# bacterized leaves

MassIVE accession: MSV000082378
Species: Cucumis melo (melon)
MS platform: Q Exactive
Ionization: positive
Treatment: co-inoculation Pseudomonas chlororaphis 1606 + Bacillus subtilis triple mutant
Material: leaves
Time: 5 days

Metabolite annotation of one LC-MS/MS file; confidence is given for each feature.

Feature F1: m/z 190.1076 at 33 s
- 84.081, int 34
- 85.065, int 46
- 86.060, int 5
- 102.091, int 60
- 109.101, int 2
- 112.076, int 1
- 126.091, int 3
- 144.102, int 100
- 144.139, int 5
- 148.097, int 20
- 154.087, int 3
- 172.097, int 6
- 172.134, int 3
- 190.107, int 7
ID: Ion formula C8H16NO4+; adduct and structure open. (p = 1.00).
Peak formulas, by exact mass: 84.081: C5H10N+; 85.065: C5H9O+; 86.060: C4H8NO+; 102.091: C5H12NO+ loss of C3H4O3; 144.102: C7H14NO2+ loss of CH2O2; 148.097: C6H14NO3+ loss of C2H2O; 172.097: C8H14NO3+ loss of H2O; 190.107: C8H16NO4+ precursor

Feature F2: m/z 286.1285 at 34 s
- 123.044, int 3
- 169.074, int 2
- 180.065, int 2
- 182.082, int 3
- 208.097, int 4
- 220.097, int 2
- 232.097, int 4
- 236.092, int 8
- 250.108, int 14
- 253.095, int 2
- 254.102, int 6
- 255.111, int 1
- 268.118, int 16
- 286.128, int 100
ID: Ion C13H20NO6+, likely [M+H]+ of C13H19NO6; structure open. (p = 0.93).
Peak formulas, by exact mass: 123.044: C7H7O2+; 169.074: C8H11NO3+•; 180.065: C9H10NO3+; 182.082: C9H12NO3+; 208.097: C11H14NO3+ loss of C2H6O3; 220.097: C12H14NO3+ loss of CH6O3; 232.097: C13H14NO3+ loss of 3 H2O; 236.092: C12H14NO4+ loss of CH6O2; 250.108: C13H16NO4+ loss of 2 H2O; 253.095: C12H15NO5+•; 254.102: C12H16NO5+ loss of CH4O; 268.118: C13H18NO5+ loss of H2O; 286.128: C13H20NO6+ precursor

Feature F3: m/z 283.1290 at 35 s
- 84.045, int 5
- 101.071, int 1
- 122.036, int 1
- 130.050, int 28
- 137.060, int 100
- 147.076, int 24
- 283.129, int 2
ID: Ion C13H19N2O5+, likely [M+H]+ of C13H18N2O5; structure open. Class: Carboxylic acids and derivatives. (p = 1.00).
Peak formulas, by exact mass: 84.045: C4H6NO+; 130.050: C5H8NO3+; 137.060: C8H9O2+; 147.076: C5H11N2O3+; 283.129: C13H19N2O5+ precursor
Possible structures for C13H18N2O5 [M+H]+ (probability): 13% COc1cc(CNC(CCC(N)=O)C(=O)O)ccc1O; 6% COc1cc(CNC(=O)CCC(N)C(=O)O)ccc1O (in silico); 81% other

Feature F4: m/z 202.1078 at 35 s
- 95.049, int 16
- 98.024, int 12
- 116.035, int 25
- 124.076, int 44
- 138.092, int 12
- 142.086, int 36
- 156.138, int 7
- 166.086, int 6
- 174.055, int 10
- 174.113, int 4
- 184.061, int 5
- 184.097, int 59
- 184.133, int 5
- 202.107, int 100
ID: Ion formula C9H16NO4+; adduct and structure open. (p = 1.00).
Peak formulas, by exact mass: 95.049: C6H7O+; 98.024: C4H4NO2+; 116.035: C4H6NO3+ loss of C5H10O; 124.076: C7H10NO+ loss of C2H6O3; 138.092: C8H12NO+ loss of CH2O2 + H2O; 142.086: C7H12NO2+ loss of C2H4O2; 166.086: C9H12NO2+ loss of 2 H2O; 174.113: C8H16NO3+ loss of CO; 184.097: C9H14NO3+ loss of H2O; 202.107: C9H16NO4+ precursor

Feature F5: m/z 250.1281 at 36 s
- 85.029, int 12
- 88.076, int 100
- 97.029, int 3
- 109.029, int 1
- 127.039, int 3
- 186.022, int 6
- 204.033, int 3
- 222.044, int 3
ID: Ion C10H20NO6+, likely [M+H]+ of C10H19NO6; structure open. (p = 0.95).
Peak formulas, by exact mass: 85.029: C4H5O2+; 88.076: C4H10NO+
Possible structures for C10H19NO6 [M+H]+ (probability): 9% 2-(hydroxymethyl)-6-morpholin-4-yloxane-3,4,5-triol, OCC1OC(N2CCOCC2)C(O)C(O)C1O; 3% N-[3,4,5-trihydroxy-6-(hydroxymethyl)oxan-2-yl]butanamide, CCCC(=O)NC1OC(CO)C(O)C(O)C1O; 88% other

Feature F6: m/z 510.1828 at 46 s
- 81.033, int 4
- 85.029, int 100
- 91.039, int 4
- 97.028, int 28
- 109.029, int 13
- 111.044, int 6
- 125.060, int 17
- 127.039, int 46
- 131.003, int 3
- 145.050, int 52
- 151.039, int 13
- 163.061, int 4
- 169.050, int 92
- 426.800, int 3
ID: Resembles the [M+NH4]+ spectrum of Orcinol gentiobioside (Cc1cc(O)cc(OC2OC(COC3OC(CO)C(O)C(O)C3O)C(O)C(O)C2O)c1, m/z 466.1919); the precursor differs by +CO2. Formula C20H28O14, [M+NH4]+. The formula is firmer than the structure.
Peak formulas, by exact mass: 81.033: C5H5O+; 85.029: C4H5O2+; 97.028: C5H5O2+; 109.029: C6H5O2+; 125.060: C7H9O2+; 127.039: C6H7O3+; 145.050: C6H9O4+; 151.039: C8H7O3+; 163.061: C6H11O5+; 169.050: C8H9O4+

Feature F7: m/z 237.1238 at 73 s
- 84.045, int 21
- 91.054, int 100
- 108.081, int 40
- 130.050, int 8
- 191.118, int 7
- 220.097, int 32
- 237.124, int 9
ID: Ion C12H17N2O3+, likely [M+H]+ of C12H16N2O3; structure open. Class: Carboxylic acids and derivatives. (p = 0.99).
Peak formulas, by exact mass: 84.045: C4H6NO+; 91.054: C7H7+; 108.081: C7H10N+; 130.050: C5H8NO3+; 191.118: C11H15N2O+ loss of CH2O2; 220.097: C12H14NO3+ loss of NH3; 237.124: C12H17N2O3+ precursor
Possible structures for C12H16N2O3 [M+H]+ (probability): 22% 2-amino-5-(benzylamino)-5-oxopentanoic acid, NC(CCC(=O)NCc1ccccc1)C(=O)O (in silico); 78% other

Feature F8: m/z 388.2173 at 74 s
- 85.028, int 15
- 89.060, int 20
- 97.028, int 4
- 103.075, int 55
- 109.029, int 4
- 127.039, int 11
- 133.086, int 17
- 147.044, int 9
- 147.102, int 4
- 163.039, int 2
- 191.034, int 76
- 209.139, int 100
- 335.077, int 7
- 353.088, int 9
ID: Ion C15H34NO10+, likely [M+NH4]+ of C15H30O10; structure open. Class: Organooxygen compounds. (p = 0.93).
Peak formulas, by exact mass: 85.028: C4H5O2+; 89.060: C4H9O2+; 103.075: C5H11O2+; 127.039: C6H7O3+; 133.086: C6H13O3+; 147.044: C9H7O2+; 147.102: C7H15O3+; 191.034: C10H7O4+; 209.139: C9H21O5+
Possible structures for C15H30O10 [M+NH4]+ (probability): 22% COCCOCCOCCOCCOC1OC(CO)C(O)C(O)C1O (in silico); 78% other

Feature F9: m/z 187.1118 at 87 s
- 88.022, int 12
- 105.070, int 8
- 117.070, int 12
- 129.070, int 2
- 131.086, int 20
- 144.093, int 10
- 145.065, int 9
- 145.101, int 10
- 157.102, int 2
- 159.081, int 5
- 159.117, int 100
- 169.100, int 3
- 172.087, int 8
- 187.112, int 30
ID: Ion formula C13H15O+; adduct and structure open. (p = 0.99).
Peak formulas, by exact mass: 105.070: C8H9+ loss of C5H6O; 117.070: C9H9+ loss of C4H6O; 131.086: C10H11+ loss of C3H4O; 144.093: C11H12+•; 145.065: C10H9O+ loss of C3H6; 145.101: C11H13+ loss of C2H2O; 159.081: C11H11O+ loss of C2H4; 159.117: C12H15+ loss of CO; 187.112: C13H15O+ precursor

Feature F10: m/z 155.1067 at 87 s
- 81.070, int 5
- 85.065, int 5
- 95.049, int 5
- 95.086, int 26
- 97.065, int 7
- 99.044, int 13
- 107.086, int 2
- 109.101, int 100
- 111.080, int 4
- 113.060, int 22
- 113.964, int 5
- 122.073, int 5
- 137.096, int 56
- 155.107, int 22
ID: Ion C9H15O2+, likely [M+H]+ of C9H14O2; structure open. (p = 0.95).
Peak formulas, by exact mass: 81.070: C6H9+ loss of C3H6O2; 85.065: C5H9O+ loss of C4H6O; 95.049: C6H7O+ loss of C3H8O; 95.086: C7H11+ loss of C2H4O2; 97.065: C6H9O+ loss of C3H6O; 99.044: C5H7O2+ loss of C4H8; 109.101: C8H13+ loss of CH2O2; 113.060: C6H9O2+ loss of C3H6; 137.096: C9H13O+ loss of H2O; 155.107: C9H15O2+ precursor
Possible structures for C9H14O2 [M+H]+ (probability): 43% 2-nonen-4-olide, CCCCCC1C=CC(=O)O1; 5% 2-butan-2-yl-2,3-dihydropyran-6-one, CCC(C)C1CC=CC(=O)O1; 3% 2-butyl-3-methyl-2H-furan-5-one, CCCCC1OC(=O)C=C1C; 49% other

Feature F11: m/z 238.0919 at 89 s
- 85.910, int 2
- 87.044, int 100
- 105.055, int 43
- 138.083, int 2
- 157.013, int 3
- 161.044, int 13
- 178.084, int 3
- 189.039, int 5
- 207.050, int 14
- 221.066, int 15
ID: Ion C8H16NO7+, likely [M+NH4]+ of C8H12O7; structure open. Class: Carboxylic acids and derivatives. (p = 0.98).
Peak formulas, by exact mass: 87.044: C4H7O2+; 105.055: C4H9O3+; 161.044: C6H9O5+ loss of C2H7NO2; 189.039: C7H9O6+ loss of CH7NO; 207.050: C7H11O7+ loss of CH5N; 221.066: C8H13O7+ loss of NH3

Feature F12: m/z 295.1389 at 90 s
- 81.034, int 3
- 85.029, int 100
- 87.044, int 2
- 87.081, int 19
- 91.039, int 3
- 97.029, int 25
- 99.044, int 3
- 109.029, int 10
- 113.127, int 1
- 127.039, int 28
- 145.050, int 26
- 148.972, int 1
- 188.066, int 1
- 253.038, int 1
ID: Ion C12H23O8+, likely [M+H]+ of C12H22O8; structure open. (p = 0.99).
Peak formulas, by exact mass: 85.029: C4H5O2+; 87.081: C5H11O+; 97.029: C5H5O2+; 109.029: C6H5O2+; 127.039: C6H7O3+; 145.050: C6H9O4+

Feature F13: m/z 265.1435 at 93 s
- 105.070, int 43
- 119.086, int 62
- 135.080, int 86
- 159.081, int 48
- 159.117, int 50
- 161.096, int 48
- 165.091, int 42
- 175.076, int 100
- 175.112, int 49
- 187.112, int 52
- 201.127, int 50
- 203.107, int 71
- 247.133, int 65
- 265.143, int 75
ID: Ion formula C15H21O4+; adduct and structure open. (p = 1.00).
Peak formulas, by exact mass: 105.070: C8H9+; 119.086: C9H11+; 135.080: C9H11O+; 159.081: C11H11O+; 159.117: C12H15+; 161.096: C11H13O+; 165.091: C10H13O2+; 175.076: C11H11O2+ loss of C4H10O2; 175.112: C12H15O+ loss of C3H6O3; 187.112: C13H15O+ loss of C2H6O3; 201.127: C14H17O+ loss of CH2O2 + H2O; 203.107: C13H15O2+ loss of C2H6O2; 247.133: C15H19O3+ loss of H2O; 265.143: C15H21O4+ precursor

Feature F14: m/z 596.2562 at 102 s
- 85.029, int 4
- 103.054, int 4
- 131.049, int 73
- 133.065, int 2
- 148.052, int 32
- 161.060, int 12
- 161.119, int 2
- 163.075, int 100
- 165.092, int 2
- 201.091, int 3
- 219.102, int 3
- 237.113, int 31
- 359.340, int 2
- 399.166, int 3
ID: Ion C25H42NO15+, likely [M+NH4]+ of C25H38O15; structure open. (p = 1.00).
Peak formulas, by exact mass: 85.029: C4H5O2+; 103.054: C8H7+; 131.049: C9H7O+; 148.052: C9H8O2+•; 161.060: C10H9O2+; 163.075: C10H11O2+; 237.113: C13H17O4+

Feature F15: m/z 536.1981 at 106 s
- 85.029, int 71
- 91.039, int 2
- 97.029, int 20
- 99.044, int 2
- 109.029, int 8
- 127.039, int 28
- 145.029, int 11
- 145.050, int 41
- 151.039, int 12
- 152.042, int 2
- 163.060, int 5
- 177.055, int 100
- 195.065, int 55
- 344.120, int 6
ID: Ion C22H34NO14+, likely [M+NH4]+ of C22H30O14; structure open. Class: Organooxygen compounds. (p = 1.00).
Peak formulas, by exact mass: 85.029: C4H5O2+; 97.029: C5H5O2+; 109.029: C6H5O2+; 127.039: C6H7O3+; 145.029: C9H5O2+; 145.050: C6H9O4+; 151.039: C8H7O3+; 163.060: C6H11O5+; 177.055: C10H9O3+; 195.065: C10H11O4+; 344.120: C11H22NO11+
Possible structures for C22H30O14 [M+NH4]+ (probability): 7% COc1cc(C=CC(=O)O)ccc1OC1OC(COC2OC(CO)C(O)C(O)C2O)C(O)C(O)C1O (in silico); 4% COc1cc(C=CC(=O)O)ccc1OC1OC(CO)C(OC2OC(CO)C(O)C(O)C2O)C(O)C1O; 3% COc1cc(C=CC(=O)O)ccc1OC1OC(CO)C(O)C(O)C1OC1OC(CO)C(O)C(O)C1O (in silico); 86% other

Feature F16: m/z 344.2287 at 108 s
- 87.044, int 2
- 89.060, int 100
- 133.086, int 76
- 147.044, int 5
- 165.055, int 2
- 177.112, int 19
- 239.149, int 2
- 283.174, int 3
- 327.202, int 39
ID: Best structure, with high confidence: heptaethylene glycol, OCCOCCOCCOCCOCCOCCOCCO (C14H30O8, [M+NH4]+). Class: Organooxygen compounds. (p = 0.96).
Peak formulas, by exact mass: 89.060: C4H9O2+ (*CCOCCO); 133.086: C6H13O3+ (*CCOCCOCCO); 147.044: C9H7O2+; 177.112: C8H17O4+ (*CCOCCOCCOCCO); 327.202: C14H31O8+ loss of NH3
Possible structures for C14H30O8 [M+NH4]+ (probability): 96% heptaethylene glycol, OCCOCCOCCOCCOCCOCCOCCO; 4% other

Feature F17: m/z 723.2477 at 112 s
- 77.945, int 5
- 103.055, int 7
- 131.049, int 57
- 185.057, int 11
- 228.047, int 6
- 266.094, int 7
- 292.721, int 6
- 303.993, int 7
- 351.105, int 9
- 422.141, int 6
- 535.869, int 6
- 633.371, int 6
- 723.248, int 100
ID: Ion C32H44NaO17+, likely [M+Na]+ of C32H44O17; structure open. Another ion of the same compound would help confirm this. (p = 0.93).
Peak formulas, by exact mass: 103.055: C8H7+; 131.049: C9H7O+; 185.057: C10H10NaO2+; 266.094: C17H14O3+•; 351.105: C15H20NaO8+; 723.248: C32H44NaO17+ precursor

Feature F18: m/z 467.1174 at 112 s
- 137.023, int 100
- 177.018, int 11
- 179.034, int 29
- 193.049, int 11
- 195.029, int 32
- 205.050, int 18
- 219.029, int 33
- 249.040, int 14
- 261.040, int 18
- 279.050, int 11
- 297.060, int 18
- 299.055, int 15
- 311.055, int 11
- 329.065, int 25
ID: Ion C21H23O12+, likely [M+H]+ of C21H22O12; structure open. (p = 0.99).
Peak formulas, by exact mass: 137.023: C7H5O3+; 177.018: C9H5O4+; 179.034: C9H7O4+; 193.049: C10H9O4+; 195.029: C9H7O5+; 205.050: C11H9O4+; 219.029: C11H7O5+; 249.040: C12H9O6+; 261.040: C13H9O6+; 279.050: C13H11O7+; 297.060: C13H13O8+; 299.055: C16H11O6+; 329.065: C17H13O7+

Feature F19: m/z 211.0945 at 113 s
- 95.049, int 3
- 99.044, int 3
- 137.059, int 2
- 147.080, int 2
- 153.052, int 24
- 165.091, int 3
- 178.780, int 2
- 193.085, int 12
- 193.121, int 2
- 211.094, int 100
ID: Ion C9H16NaO4+, likely [M+Na]+ of C9H16O4; structure open. (p = 0.94).
Peak formulas, by exact mass: 95.049: C6H7O+; 99.044: C5H7O2+; 137.059: C8H9O2+ loss of CH7NaO2; 153.052: C6H10NaO3+ loss of C3H6O; 193.085: C9H14NaO3+ loss of H2O; 211.094: C9H16NaO4+ precursor

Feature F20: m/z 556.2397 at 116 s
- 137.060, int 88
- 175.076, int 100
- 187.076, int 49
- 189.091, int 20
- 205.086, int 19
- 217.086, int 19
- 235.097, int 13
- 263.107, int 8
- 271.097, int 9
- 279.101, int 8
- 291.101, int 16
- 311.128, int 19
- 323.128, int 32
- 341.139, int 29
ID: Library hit: COc1cc(C(O)C2COC(c3ccc(OC4OC(CO)C(O)C(O)C4O)c(OC)c3)C2CO)ccc1O; C26H34O12; [M+NH4]+. Stereochemistry is not determined.
Peak formulas, by exact mass: 137.060: C8H9O2+; 175.076: C11H11O2+; 187.076: C12H11O2+; 189.091: C12H13O2+; 205.086: C12H13O3+; 217.086: C13H13O3+; 271.097: C16H15O4+; 279.101: C18H15O3+; 291.101: C19H15O3+

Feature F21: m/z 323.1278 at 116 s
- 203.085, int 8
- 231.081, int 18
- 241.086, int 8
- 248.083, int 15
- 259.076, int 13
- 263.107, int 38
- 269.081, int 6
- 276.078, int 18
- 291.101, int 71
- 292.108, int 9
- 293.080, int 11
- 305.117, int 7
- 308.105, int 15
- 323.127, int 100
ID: Ion formula C20H19O4+; adduct and structure open. (p = 1.00).
Peak formulas, by exact mass: 203.085: C16H11+; 231.081: C17H11O+ loss of C3H8O3; 241.086: C15H13O3+ loss of C5H6O; 248.083: C17H12O2+•; 259.076: C18H11O2+ loss of C2H8O2; 263.107: C18H15O2+ loss of C2H4O2; 269.081: C16H13O4+ loss of C4H6; 276.078: C18H12O3+•; 291.101: C19H15O3+ loss of CH4O; 292.108: C19H16O3+•; 293.080: C18H13O4+ loss of C2H6; 305.117: C20H17O3+ loss of H2O; 308.105: C19H16O4+•; 323.127: C20H19O4+ precursor

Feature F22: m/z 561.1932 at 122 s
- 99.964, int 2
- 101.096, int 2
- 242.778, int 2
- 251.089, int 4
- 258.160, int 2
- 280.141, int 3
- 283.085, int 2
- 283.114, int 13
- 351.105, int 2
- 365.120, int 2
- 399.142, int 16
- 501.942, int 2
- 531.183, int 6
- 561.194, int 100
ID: Ion C26H34NaO12+, likely [M+Na]+ of C26H34O12; structure open. (p = 0.93).
Peak formulas, by exact mass: 101.096: C6H13O+; 251.089: C11H16NaO5+; 283.114: C12H20NaO6+; 351.105: C15H20NaO8+; 365.120: C16H22NaO8+; 399.142: C20H24NaO7+; 531.183: C25H32NaO11+ loss of CH2O; 561.194: C26H34NaO12+ precursor
Possible structures for C26H34O12 [M+Na]+ (probability): 45% Citrusin A, COc1cc(C=CCO)ccc1OC(CO)C(O)c1ccc(OC2OC(CO)C(O)C(O)C2O)c(OC)c1; 5% COc1ccc(C=CCO)cc1OC(CO)C(O)c1ccc(OC2OC(CO)C(O)C(O)C2O)c(OC)c1; 3% COc1cc(C(O)C(COC2OC(CO)C(O)C(O)C2O)Oc2ccc(C=CCO)cc2OC)ccc1O; 47% other

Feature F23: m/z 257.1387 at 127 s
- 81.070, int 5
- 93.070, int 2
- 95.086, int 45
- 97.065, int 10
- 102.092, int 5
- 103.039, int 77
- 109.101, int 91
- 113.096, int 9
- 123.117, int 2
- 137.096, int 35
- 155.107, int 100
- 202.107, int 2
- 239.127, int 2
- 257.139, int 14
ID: Tentative composition C13H21O5+. (p = 0.58).
Peak formulas, by exact mass: 81.070: C6H9+; 95.086: C7H11+; 97.065: C6H9O+; 103.039: C4H7O3+; 109.101: C8H13+; 113.096: C7H13O+; 137.096: C9H13O+; 155.107: C9H15O2+; 257.139: C13H21O5+ precursor

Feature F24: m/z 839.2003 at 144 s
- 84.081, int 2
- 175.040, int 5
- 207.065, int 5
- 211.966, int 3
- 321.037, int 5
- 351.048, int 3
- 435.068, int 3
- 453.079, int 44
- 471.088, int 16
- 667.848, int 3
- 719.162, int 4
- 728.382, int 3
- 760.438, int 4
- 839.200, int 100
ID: Ion C38H40NaO20+, likely [M+Na]+ of C38H40O20; structure open. Class: Flavonoids. (p = 0.98).
Peak formulas, by exact mass: 175.040: C10H7O3+; 207.065: C11H11O4+; 321.037: C16H10NaO6+; 351.048: C17H12NaO7+; 435.068: C21H16NaO9+; 471.088: C21H20NaO11+; 839.200: C38H40NaO20+ precursor
Possible structures for C38H40O20 [M+Na]+ (probability): 14% COc1cc(C=CC(=O)OCC2OC(OC3C(c4c(O)cc5oc(-c6ccc(O)c(O)c6)cc(=O)c5c4O)OC(CO)C(O)C3O)C(O)C(O)C2O)cc(OC)c1O (in silico); 13% 7-O-(6-sinapoylglucosyl)isoorientin, COc1cc(C=CC(=O)OCC2OC(Oc3cc4oc(-c5ccc(O)c(O)c5)cc(=O)c4c(O)c3C3OC(CO)C(O)C(O)C3O)C(O)C(O)C2O)cc(OC)c1O; 73% other

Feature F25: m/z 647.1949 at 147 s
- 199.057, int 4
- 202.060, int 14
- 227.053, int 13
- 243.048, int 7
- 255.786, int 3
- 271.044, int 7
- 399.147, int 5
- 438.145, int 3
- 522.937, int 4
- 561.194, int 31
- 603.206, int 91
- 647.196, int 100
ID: Ion C29H36NaO15+, likely [M+Na]+ of C29H36O15; structure open. (p = 0.93).
Peak formulas, by exact mass: 199.057: C7H12NaO5+; 202.060: C10H11NaO3+•; 227.053: C8H12NaO6+; 243.048: C8H12NaO7+; 399.147: C13H28NaO12+; 561.194: C26H34NaO12+ loss of C3H2O3; 603.206: C28H36NaO13+ loss of CO2; 647.196: C29H36NaO15+ precursor
Possible structures for C29H36O15 [M+Na]+ (probability): 15% COc1cc(C=CCO)ccc1OC(CO)C(O)c1ccc(OC2OC(COC(=O)CC(=O)O)C(O)C(O)C2O)c(OC)c1 (in silico); 85% other

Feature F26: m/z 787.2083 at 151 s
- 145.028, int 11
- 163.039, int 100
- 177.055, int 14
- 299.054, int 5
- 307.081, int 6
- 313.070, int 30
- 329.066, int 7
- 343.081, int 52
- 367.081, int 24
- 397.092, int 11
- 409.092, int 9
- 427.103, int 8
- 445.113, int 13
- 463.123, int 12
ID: Ion C37H39O19+, likely [M+H]+ of C37H38O19; structure open. (p = 0.99).
Peak formulas, by exact mass: 145.028: C9H5O2+; 163.039: C9H7O3+; 177.055: C10H9O3+; 299.054: C16H11O6+; 307.081: C15H15O7+; 313.070: C17H13O6+; 329.066: C17H13O7+; 343.081: C18H15O7+; 367.081: C20H15O7+; 397.092: C21H17O8+; 409.092: C22H17O8+; 427.103: C22H19O9+; 445.113: C22H21O10+; 463.123: C22H23O11+
Possible structures for C37H38O19 [M+H]+ (probability): 9% COc1cc(-c2cc(=O)c3c(O)c(C4OC(CO)C(O)C(O)C4OC4OC(COC(=O)C=Cc5ccc(O)c(O)c5)C(O)C(O)C4O)c(O)cc3o2)ccc1O (in silico); 6% COc1cc2oc(-c3ccc(O)c(O)c3)cc(=O)c2c(O)c1C1OC(CO)C(O)C(O)C1OC1OC(COC(=O)C=Cc2ccc(O)c(O)c2)C(O)C(O)C1O (in silico); 85% other

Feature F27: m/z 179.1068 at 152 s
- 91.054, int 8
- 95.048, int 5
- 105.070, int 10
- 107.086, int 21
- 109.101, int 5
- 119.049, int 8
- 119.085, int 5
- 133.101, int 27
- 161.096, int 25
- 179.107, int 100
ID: Ion formula C11H15O2+; adduct and structure open. (p = 1.00).
Peak formulas, by exact mass: 91.054: C7H7+ loss of C4H8O2; 95.048: C6H7O+ loss of C5H8O; 105.070: C8H9+ loss of C3H6O2; 107.086: C8H11+ loss of C3H4O2; 109.101: C8H13+ loss of C3H2O2; 119.049: C8H7O+ loss of C3H8O; 133.101: C10H13+ loss of CH2O2; 161.096: C11H13O+ loss of H2O; 179.107: C11H15O2+ precursor

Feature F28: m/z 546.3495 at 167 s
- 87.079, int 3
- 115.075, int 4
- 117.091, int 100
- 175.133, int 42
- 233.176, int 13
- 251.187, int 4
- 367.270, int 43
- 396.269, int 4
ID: Ion C24H52NO12+, likely [M+NH4]+ of C24H48O12; structure open. (p = 0.94).
Peak formulas, by exact mass: 117.091: C6H13O2+; 175.133: C9H19O3+; 233.176: C12H25O4+; 251.187: C12H27O5+; 367.270: C18H39O7+
Possible structures for C24H48O12 [M+NH4]+ (probability): 8% CC(CO)OCC(C)OCC(C)OCC(C)OCC(C)OCC(C)OC1OC(CO)C(O)C(O)C1O (in silico); 8% CC(O)COC(C)COC(C)COC(C)COC(C)COC(C)COC1OC(CO)C(O)C(O)C1O (in silico); 84% other

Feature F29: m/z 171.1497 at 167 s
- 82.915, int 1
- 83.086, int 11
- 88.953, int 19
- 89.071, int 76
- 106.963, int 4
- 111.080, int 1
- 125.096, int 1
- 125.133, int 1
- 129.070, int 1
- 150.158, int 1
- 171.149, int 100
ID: Ion C9H19N2O+, likely [M+H]+ of C9H18N2O; structure open. (p = 0.93).
Peak formulas, by exact mass: 83.086: C6H11+ loss of C3H8N2O; 89.071: C3H9N2O+ loss of C6H10; 171.149: C9H19N2O+ precursor
Possible structures for C9H18N2O [M+H]+ (probability): 8% 2-amino-N-cyclohexylpropanamide, CC(N)C(=O)NC1CCCCC1; 4% 2-(methylamino)-N-(1-methylcyclopentyl)acetamide, CNCC(=O)NC1(C)CCCC1; 4% 1-Cyclohexyl-3-ethylurea, CCNC(=O)NC1CCCCC1; 84% other

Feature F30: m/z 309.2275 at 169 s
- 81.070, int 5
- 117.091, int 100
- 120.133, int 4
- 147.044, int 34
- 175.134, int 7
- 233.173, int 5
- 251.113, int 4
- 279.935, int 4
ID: Ion C15H33O6+, likely [M+H]+ of C15H32O6; structure open. Class: Organooxygen compounds. (p = 0.94).
Peak formulas, by exact mass: 81.070: C6H9+; 117.091: C6H13O2+; 175.134: C9H19O3+
Possible structures for C15H32O6 [M+H]+ (probability): 19% PPG (5), CC(O)COC(C)COC(C)COC(C)COC(C)CO; 10% OCCCOCCCOCCCOCCCOCCCO; 8% CC(O)COCC(C)OC(C)COCC(C)OC(C)CO; 5% CC(O)COC(C)COCC(C)OCC(C)OCC(C)O; 3% CC(O)COCC(C)OCC(C)OCC(C)OCC(C)O (in silico); 55% other

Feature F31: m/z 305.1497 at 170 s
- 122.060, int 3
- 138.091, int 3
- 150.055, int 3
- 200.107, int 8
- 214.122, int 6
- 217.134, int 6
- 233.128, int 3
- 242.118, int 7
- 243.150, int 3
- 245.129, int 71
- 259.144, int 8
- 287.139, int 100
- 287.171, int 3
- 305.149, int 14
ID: Ion C16H21N2O4+, likely [M+H]+ of C16H20N2O4; structure open. Class: Pyrrolines. (p = 0.98).
Peak formulas, by exact mass: 200.107: C13H14NO+; 214.122: C14H16NO+ loss of C2H5NO3; 217.134: C13H17N2O+ loss of C3H4O3; 242.118: C15H16NO2+ loss of CH5NO2; 245.129: C14H17N2O2+ loss of C2H4O2; 259.144: C15H19N2O2+ loss of CH2O2; 287.139: C16H19N2O3+ loss of H2O; 305.149: C16H21N2O4+ precursor
Possible structures for C16H20N2O4 [M+H]+ (probability): 15% CCC1=C(C=C2NC(=O)C(CCC(=O)O)=C2C)NC(=O)C1C; 14% CCC1C(=O)NC(C=C2NC(=O)C(CCC(=O)O)=C2C)=C1C; 71% other

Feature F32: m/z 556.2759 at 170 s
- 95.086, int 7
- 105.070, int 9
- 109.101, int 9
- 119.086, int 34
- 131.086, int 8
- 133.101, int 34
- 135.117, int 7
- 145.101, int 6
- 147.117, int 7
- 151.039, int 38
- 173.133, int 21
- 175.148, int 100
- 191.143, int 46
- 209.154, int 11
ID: Ion C27H42NO11+, likely [M+NH4]+ of C27H38O11; structure open. Class: Tannins. (p = 0.97).
Peak formulas, by exact mass: 95.086: C7H11+; 105.070: C8H9+; 109.101: C8H13+; 119.086: C9H11+; 131.086: C10H11+; 133.101: C10H13+; 135.117: C10H15+; 145.101: C11H13+; 147.117: C11H15+; 151.039: C8H7O3+; 173.133: C13H17+; 175.148: C13H19+; 191.143: C13H19O+; 209.154: C13H21O2+

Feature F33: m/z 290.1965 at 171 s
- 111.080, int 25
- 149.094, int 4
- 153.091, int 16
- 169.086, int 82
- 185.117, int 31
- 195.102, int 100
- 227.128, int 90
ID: Ion C14H28NO5+, likely [M+NH4]+ of C14H24O5; structure open. (p = 0.99).
Peak formulas, by exact mass: 111.080: C7H11O+; 153.091: C9H13O2+; 185.117: C10H17O3+; 195.102: C11H15O3+ loss of C3H13NO2; 227.128: C12H19O4+ loss of C2H9NO
